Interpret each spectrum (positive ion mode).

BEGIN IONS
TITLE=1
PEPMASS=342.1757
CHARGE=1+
117.091 100 C6H13O2+
162.055 22 C9H8NO2+ (C4H20O7 lost)
163.097 21 C7H15O4+ (C6H13NO5 lost)
85.029 17 C4H5O2+
99.081 13 C6H11O+
134.060 7
163.039 7 C9H7O3+ (C4H21NO6 lost)
69.034 6 C4H5O+
97.029 6 C5H5O2+
180.066 6 C9H10NO3+ (C4H18O6 lost)
57.034 5 C3H5O+
152.071 5 C8H10NO2+ (C5H18O7 lost)
81.070 4 C6H9+
109.065 4
127.039 3
127.076 3
73.029 3
81.034 3
109.029 3
71.086 3
71.050 3
145.049 2
END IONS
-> Ion formula C13H28NO9+; adduct and structure open. (p = 0.99). CE 27.5.

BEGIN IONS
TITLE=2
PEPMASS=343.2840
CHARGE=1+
81.071 100 C6H9+
95.086 87 C7H11+
93.070 60 C7H9+
109.101 58 C8H13+
69.071 46 C5H9+
107.086 44 C8H11+
67.055 43 C5H7+
121.101 36 C9H13+
105.070 33 C8H9+
123.117 30 C9H15+
135.117 28 C10H15+
79.055 24 C6H7+
119.086 21 C9H11+
83.086 19 C6H11+
133.101 19 C10H13+
91.055 18 C7H7+
149.132 17 C11H17+ (C9H22O4 lost)
55.055 16 C4H7+
147.117 15 C11H15+ (C9H24O4 lost)
137.060 15
137.133 14 C10H17+
95.049 14
END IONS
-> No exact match. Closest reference: FA 18:1;O2 ([M+H]+ 315.2530), shifted by +28.0313 (+C2H4). (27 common, 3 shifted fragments) Ion C20H39O4+, neutral C20H38O4. Suggests C2H4 more (chain two carbons longer, or two methyls). The link is tentative. CE 27.5.

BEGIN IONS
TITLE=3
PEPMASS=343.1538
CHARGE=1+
137.060 100 C8H9O2+
297.112 40 C18H17O4+ (C2H6O lost)
343.154 34 C20H23O5+ (precursor)
299.128 22 C18H19O4+ (C2H4O lost)
311.128 21 C19H19O4+ (CH4O lost)
161.060 21 C10H9O2+ (C10H14O3 lost)
175.075 20 C11H11O2+ (C9H12O3 lost)
163.075 19 C10H11O2+ (C10H12O3 lost)
325.143 19 C20H21O4+ (H2O lost)
107.049 14 C7H7O+
181.086 12 C10H13O3+ (C10H10O2 lost)
189.091 12 C12H13O2+ (C8H10O3 lost)
265.086 11 C17H13O3+ (C3H10O2 lost)
91.055 11 C7H7+
105.070 11 C8H9+
293.116 10
121.101 10 C9H13+
93.071 9 C7H9+
133.065 9 C9H9O+
149.060 9 C9H9O2+ (C11H14O3 lost)
167.071 9 C9H11O3+ (C11H12O2 lost)
103.055 8 C8H7+
END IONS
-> Ion formula C20H23O5+; adduct and structure open. (p = 1.00). CE 27.5.

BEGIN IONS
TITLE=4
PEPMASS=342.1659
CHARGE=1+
195.113 100 C10H15N2O2+ (C5H9NO4 lost)
139.050 40 C6H7N2O2+
324.155 28 C15H22N3O5+ (H2O lost)
111.056 25 C5H7N2O+
167.118 17 C9H15N2O+ (C6H9NO5 lost)
125.071 13 C6H9N2O+
150.091 7 C9H12NO+ (C6H12N2O5 lost)
223.108 6 C11H15N2O3+ (C4H9NO3 lost)
126.055 6 C6H8NO2+
99.056 6 C4H7N2O+
117.091 5 C6H13O2+
122.097 4
153.066 4
139.123 3
127.050 3
69.071 3
56.050 3
85.029 2
97.077 2
152.107 2
102.055 2
82.029 2
END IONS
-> C15H24N3O6+; most likely C15H23N3O6 as [M+H]+. No structure assigned. Likely class: Carboxylic acids and derivatives. (p = 0.89). CE 27.5.

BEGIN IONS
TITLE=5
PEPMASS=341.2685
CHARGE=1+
81.071 100 C6H9+
95.086 85 C7H11+
69.071 80 C5H9+
121.101 59 C9H13+
107.086 57 C8H11+
109.102 56 C8H13+
305.247 56 C20H33O2+ (2 H2O lost)
93.070 51 C7H9+
323.258 39 C20H35O3+ (H2O lost)
83.086 38 C6H11+
341.269 36 C20H37O4+ (precursor)
55.055 34 C4H7+
67.055 33 C5H7+
123.117 30 C9H15+
119.086 25 C9H11+
135.117 23 C10H15+
79.055 23 C6H7+
105.070 23 C8H9+
149.133 21 C11H17+ (C9H20O4 lost)
97.102 20 C7H13+
287.237 20 C20H31O+ (3 H2O lost)
137.132 19 C10H17+
END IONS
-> Ion formula C20H37O4+; adduct and structure open. (p = 1.00). CE 27.5.

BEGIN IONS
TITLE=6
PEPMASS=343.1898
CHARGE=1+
195.080 100 C14H11O+ (C7H16O3 lost)
325.179 87 C21H25O3+ (H2O lost)
81.071 81 C6H9+
213.091 79 C14H13O2+ (C7H14O2 lost)
343.190 70 C21H27O4+ (precursor)
147.117 61 C11H15+ (C10H12O4 lost)
55.055 56 C4H7+
307.169 54 C21H23O2+ (2 H2O lost)
107.086 46 C8H11+
197.096 43 C14H13O+ (C7H14O3 lost)
95.086 42 C7H11+
93.070 38 C7H9+
173.059 38 C11H9O2+ (C10H18O2 lost)
119.086 38 C9H11+
165.127 37 C11H17O+ (C10H10O3 lost)
105.070 37 C8H9+
161.060 34 C10H9O2+ (C11H18O2 lost)
97.029 34 C5H5O2+
67.055 33 C5H7+
69.070 31 C5H9+
279.174 31 C20H23O+ (CH2O2 + H2O lost)
121.101 26 C9H13+
END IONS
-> Ion formula C21H27O4+; adduct and structure open. (p = 0.97). CE 27.5.

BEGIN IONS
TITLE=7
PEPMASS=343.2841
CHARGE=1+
81.071 100 C6H9+
95.086 82 C7H11+
109.101 48 C8H13+
69.071 43 C5H9+
93.070 42 C7H9+
107.086 39 C8H11+
67.055 32 C5H7+
121.101 31 C9H13+
105.070 31 C8H9+
119.086 27 C9H11+
123.117 26 C9H15+
147.117 23 C11H15+ (C9H24O4 lost)
135.117 23 C10H15+
79.055 22 C6H7+
149.132 18 C11H17+ (C9H22O4 lost)
133.101 17 C10H13+
85.065 16 C5H9O+
177.164 16 C13H21+ (C7H18O4 lost)
91.055 15 C7H7+
55.055 15 C4H7+
137.133 14 C10H17+
83.086 14 C6H11+
END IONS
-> Level 3: related to FA 20:3;O2, with +H4 (+4.0313 Da). 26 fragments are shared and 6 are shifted. So [M+H]+ of C20H38O4. Most simply four more hydrogens, position undetermined. The scaffold is a hypothesis. CE 27.5.

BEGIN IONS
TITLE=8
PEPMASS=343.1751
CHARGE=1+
163.112 100 C11H15O+ (C6H12O6 lost)
85.029 29 C4H5O2+
95.050 19 C6H7O+
181.122 19 C11H17O2+ (C6H10O5 lost)
145.101 16 C11H13+ (C6H14O7 lost)
69.034 12 C4H5O+
107.086 11 C8H11+
121.101 11 C9H13+
93.070 11 C7H9+
81.071 10 C6H9+
97.029 9 C5H5O2+
105.070 9 C8H9+
135.117 9 C10H15+
125.060 8 C7H9O2+
127.039 8 C6H7O3+
119.086 7 C9H11+
145.050 7 C6H9O4+ (C11H18O3 lost)
83.050 6 C5H7O+
81.034 6 C5H5O+
79.055 5 C6H7+
137.059 5 C8H9O2+
91.054 5 C7H7+
END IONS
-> C17H27O7+; most likely C17H26O7 as [M+H]+. No structure assigned. (p = 0.75). CE 27.5.
Possible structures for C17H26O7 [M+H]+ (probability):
  Jasmolone glucoside, CCC=CCC1=C(C)C(OC2OC(CO)C(O)C(O)C2O)CC1=O (0.13)
  not listed (0.87)

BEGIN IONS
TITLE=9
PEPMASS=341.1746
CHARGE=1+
123.044 100 C7H7O2+
205.122 49 C13H17O2+ (C8H8O2 lost)
69.071 31 C5H9+
137.060 28 C8H9O2+
163.075 13 C10H11O2+ (C11H14O2 lost)
219.138 9 C14H19O2+ (C7H6O2 lost)
191.106 8 C12H15O2+ (C9H10O2 lost)
149.060 7 C9H9O2+ (C12H16O2 lost)
151.075 5 C9H11O2+ (C12H14O2 lost)
231.137 5 C15H19O2+ (C6H6O2 lost)
285.112 4 C17H17O4+ (C4H8 lost)
105.070 4 C8H9+
133.065 4 C9H9O+
95.050 4
67.055 3
79.055 3
91.055 3
95.086 3
107.049 3
341.175 3 C21H25O4+ (precursor)
206.126 3
93.070 3
END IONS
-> C21H25O4+; most likely C21H24O4 as [M+H]+. No structure assigned. Likely class: Isoflavonoids. (p = 0.99). CE 27.5.

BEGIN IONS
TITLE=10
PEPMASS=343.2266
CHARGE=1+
343.226 100 C22H31O3+ (precursor)
105.070 82 C8H9+
95.086 80 C7H11+
93.070 72 C7H9+
145.101 72 C11H13+ (C11H18O3 lost)
163.112 62 C11H15O+ (C11H16O2 lost)
107.086 57 C8H11+
95.050 51 C6H7O+
97.065 43 C6H9O+
151.076 43 C9H11O2+ (C13H20O lost)
91.055 31 C7H7+
123.080 31 C8H11O+
221.154 30 C14H21O2+ (C8H10O lost)
119.086 30 C9H11+
117.070 29 C9H9+
67.055 28 C5H7+
81.071 27 C6H9+
79.055 24 C6H7+
135.081 24 C9H11O+
121.101 23 C9H13+
71.050 21 C4H7O+
121.065 21 C8H9O+
END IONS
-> Ion formula C22H31O3+; adduct and structure open. (p = 1.00). CE 27.5.

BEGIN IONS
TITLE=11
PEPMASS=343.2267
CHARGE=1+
343.226 100 C22H31O3+ (precursor)
95.086 72 C7H11+
145.101 69 C11H13+ (C11H18O3 lost)
93.070 67 C7H9+
105.070 60 C8H9+
163.112 52 C11H15O+ (C11H16O2 lost)
107.086 50 C8H11+
151.075 48 C9H11O2+ (C13H20O lost)
95.050 48 C6H7O+
160.974 32
81.071 29 C6H9+
119.086 29 C9H11+
221.153 29 C14H21O2+ (C8H10O lost)
69.071 29 C5H9+
91.055 27 C7H7+
117.070 26 C9H9+
67.055 26 C5H7+
123.081 24 C8H11O+
135.081 22 C9H11O+
97.065 22 C6H9O+
79.055 19 C6H7+
133.101 17 C10H13+
END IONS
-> Ion formula C22H31O3+; adduct and structure open. (p = 1.00). CE 27.5.

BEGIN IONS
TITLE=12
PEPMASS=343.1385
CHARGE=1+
133.065 100 C9H9O+
137.060 79 C8H9O2+
165.091 56 C10H13O2+ (C6H10O6 lost)
105.070 52 C8H9+
182.050 31
85.029 9 C4H5O2+
147.044 7 C9H7O2+ (C7H16O6 lost)
79.055 7 C6H7+
343.137 6 C16H23O8+ (precursor)
122.036 5
103.055 4 C8H7+
181.049 4 C9H9O4+ (C7H14O4 lost)
73.029 4
81.034 4
97.029 4
69.034 4
81.071 4
55.019 3
165.055 3
127.039 3
86.097 2
109.065 2
END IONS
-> Ion formula C16H23O8+; adduct and structure open. (p = 0.98). CE 27.5.

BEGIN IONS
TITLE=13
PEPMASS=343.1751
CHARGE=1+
163.112 100 C11H15O+ (C6H12O6 lost)
85.029 29 C4H5O2+
95.050 19 C6H7O+
181.122 19 C11H17O2+ (C6H10O5 lost)
145.101 16 C11H13+ (C6H14O7 lost)
69.034 12 C4H5O+
107.086 11 C8H11+
121.101 11 C9H13+
93.070 11 C7H9+
81.071 10 C6H9+
97.029 9 C5H5O2+
105.070 9 C8H9+
135.117 9 C10H15+
125.060 8 C7H9O2+
127.039 8 C6H7O3+
119.086 7 C9H11+
145.050 7 C6H9O4+ (C11H18O3 lost)
83.050 6 C5H7O+
81.034 6 C5H5O+
79.055 5 C6H7+
137.059 5 C8H9O2+
91.054 5 C7H7+
END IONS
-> C17H27O7+; most likely C17H26O7 as [M+H]+. No structure assigned. (p = 0.75). CE 27.5.
Possible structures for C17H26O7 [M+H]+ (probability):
  Jasmolone glucoside, CCC=CCC1=C(C)C(OC2OC(CO)C(O)C(O)C2O)CC1=O (0.13)
  not listed (0.87)

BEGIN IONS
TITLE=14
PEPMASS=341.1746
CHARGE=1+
272.104 100 C16H16O4+•
257.081 39 C15H13O4+ (C6H12 lost)
147.044 28 C9H7O2+ (C12H18O2 lost)
123.044 18 C7H7O2+
244.073 17 C14H12O4+•
229.050 14 C13H9O4+ (C8H16 lost)
69.071 8 C5H9+
229.085 7
149.060 6 C9H9O2+ (C12H16O2 lost)
309.147 6
341.174 6 C21H25O4+ (precursor)
271.096 5 C16H15O4+ (C5H10 lost)
148.052 5
273.108 4
163.039 4
107.049 4
121.065 4
137.059 4
135.044 3
173.060 3
239.071 3
241.085 3
END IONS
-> Ion formula C21H25O4+; adduct and structure open. (p = 0.99). CE 27.5.

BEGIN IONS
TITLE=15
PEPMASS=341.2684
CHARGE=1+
81.071 100 C6H9+
95.086 89 C7H11+
69.071 72 C5H9+
107.086 58 C8H11+
109.101 56 C8H13+
121.101 52 C9H13+
305.247 52 C20H33O2+ (2 H2O lost)
323.258 52 C20H35O3+ (H2O lost)
93.070 50 C7H9+
83.086 47 C6H11+
133.101 36 C10H13+
161.096 34 C11H13O+ (C9H24O3 lost)
137.096 33 C9H13O+
67.055 32 C5H7+
55.055 29 C4H7+
123.117 29 C9H15+
149.132 28 C11H17+ (C9H20O4 lost)
105.070 26 C8H9+
119.086 25 C9H11+
287.237 22 C20H31O+ (3 H2O lost)
137.132 20 C10H17+
135.117 20 C10H15+
END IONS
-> Ion formula C20H37O4+; adduct and structure open. (p = 1.00). CE 27.5.

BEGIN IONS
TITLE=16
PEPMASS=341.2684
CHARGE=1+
81.071 100 C6H9+
95.086 80 C7H11+
137.060 73 C8H9O2+
293.247 63
69.071 54
109.101 50 C8H13+
93.070 48 C7H9+
107.086 40 C8H11+
121.101 39 C9H13+
137.096 39 C9H13O+
67.055 38 C5H7+
305.247 32 C20H33O2+ (2 H2O lost)
123.117 27 C9H15+
323.258 24 C20H35O3+ (H2O lost)
79.055 23 C6H7+
105.070 21 C8H9+
83.086 21 C6H11+
55.055 20
149.133 19 C11H17+ (C9H20O4 lost)
179.069 19
119.085 17 C9H11+
137.133 17 C10H17+
END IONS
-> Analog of FA 20:2; mass difference +31.9898, +O2. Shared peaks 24, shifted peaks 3. So [M+H]+ of C20H36O4. The link is tentative. CE 27.5.

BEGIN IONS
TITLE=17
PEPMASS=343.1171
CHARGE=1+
265.086 100 C17H13O3+ (C2H6O3 lost)
197.060 72 C13H9O2+ (C6H10O4 lost)
219.080 68 C16H11O+ (C3H8O5 lost)
302.078 67 C16H14O6+•
293.080 67 C18H13O4+ (CH6O2 lost)
191.085 66 C15H11+ (C4H8O6 lost)
237.091 58 C16H13O2+ (C3H6O4 lost)
243.065 57 C14H11O4+ (C5H8O2 lost)
215.070 53 C13H11O3+ (C6H8O3 lost)
169.065 45 C12H9O+ (C7H10O5 lost)
274.084 43 C15H14O5+•
214.062 38 C13H10O3+•
242.057 38 C14H10O4+•
249.091 38 C17H13O2+ (C2H6O4 lost)
255.101 36 C16H15O3+ (C3H4O3 lost)
283.096 35 C17H15O4+ (C2H4O2 lost)
213.091 35 C14H13O2+ (C5H6O4 lost)
213.055 34 C13H9O3+ (C6H10O3 lost)
247.078 34
209.096 33 C15H13O+ (C4H6O5 lost)
229.049 28 C13H9O4+ (C6H10O2 lost)
266.093 28 C17H14O3+•
END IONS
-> Ion formula C19H19O6+; adduct and structure open. (p = 0.97). CE 27.5.

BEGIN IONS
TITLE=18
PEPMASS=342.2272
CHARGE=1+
244.154 100 C12H22NO4+ (C6H10O lost)
226.143 29 C12H20NO3+ (C6H12O2 lost)
116.107 22 C6H14NO+
86.061 14 C4H8NO+
342.226 12 C18H32NO5+ (precursor)
214.180 11 C12H24NO2+ (C6H8O3 lost)
71.086 10 C5H11+
137.060 10 C8H9O2+
142.086 9 C7H12NO2+
143.107 9 C8H15O2+ (C10H17NO3 lost)
98.097 8 C6H12N+
81.070 8 C6H9+
55.055 7 C4H7+
208.133 7 C12H18NO2+ (C6H14O3 lost)
189.091 7
95.086 6 C7H11+
96.081 6 C6H10N+
119.086 6 C9H11+
167.070 6 C9H11O3+ (C9H21NO2 lost)
83.050 5 C5H7O+
111.044 5 C6H7O2+
164.107 5 C10H14NO+ (C8H18O4 lost)
END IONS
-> Tentative composition C18H32NO5+. (p = 0.82). CE 27.5.

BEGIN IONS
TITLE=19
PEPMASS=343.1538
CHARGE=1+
137.060 100 C8H9O2+
297.112 40 C18H17O4+ (C2H6O lost)
343.154 34 C20H23O5+ (precursor)
299.128 22 C18H19O4+ (C2H4O lost)
311.128 21 C19H19O4+ (CH4O lost)
161.060 21 C10H9O2+ (C10H14O3 lost)
175.075 20 C11H11O2+ (C9H12O3 lost)
163.075 19 C10H11O2+ (C10H12O3 lost)
325.143 19 C20H21O4+ (H2O lost)
107.049 14 C7H7O+
181.086 12 C10H13O3+ (C10H10O2 lost)
189.091 12 C12H13O2+ (C8H10O3 lost)
265.086 11 C17H13O3+ (C3H10O2 lost)
91.055 11 C7H7+
105.070 11 C8H9+
293.116 10
121.101 10 C9H13+
93.071 9 C7H9+
133.065 9 C9H9O+
149.060 9 C9H9O2+ (C11H14O3 lost)
167.071 9 C9H11O3+ (C11H12O2 lost)
103.055 8 C8H7+
END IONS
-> Ion formula C20H23O5+; adduct and structure open. (p = 1.00). CE 27.5.

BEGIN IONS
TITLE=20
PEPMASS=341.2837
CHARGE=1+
81.071 100 C6H9+
119.086 90 C9H11+
93.070 88 C7H9+
341.285 80 C24H37O+ (precursor)
95.086 80 C7H11+
283.242 63 C21H31+ (C3H6O lost)
107.086 60 C8H11+
121.101 59 C9H13+
323.273 58
149.133 51 C11H17+ (C13H20O lost)
105.070 48 C8H9+
109.102 42 C8H13+
159.117 42 C12H15+ (C12H22O lost)
135.117 36 C10H15+
163.148 33 C12H19+ (C12H18O lost)
173.133 30 C13H17+ (C11H20O lost)
191.180 30 C14H23+ (C10H14O lost)
133.101 29 C10H13+
161.132 28 C12H17+ (C12H20O lost)
67.055 28 C5H7+
187.148 26 C14H19+ (C10H18O lost)
79.055 23 C6H7+
END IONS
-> Ion formula C24H37O+; adduct and structure open. (p = 1.00). CE 27.5.

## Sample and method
Source given for the study: Lespedeza thunbergii subsp. Formosa
Mass spectrometer: Q Exactive
Title: Reference metabolome of Lespedeza thunbergii subsp. Formosa, several tissues, redundant spectra removed
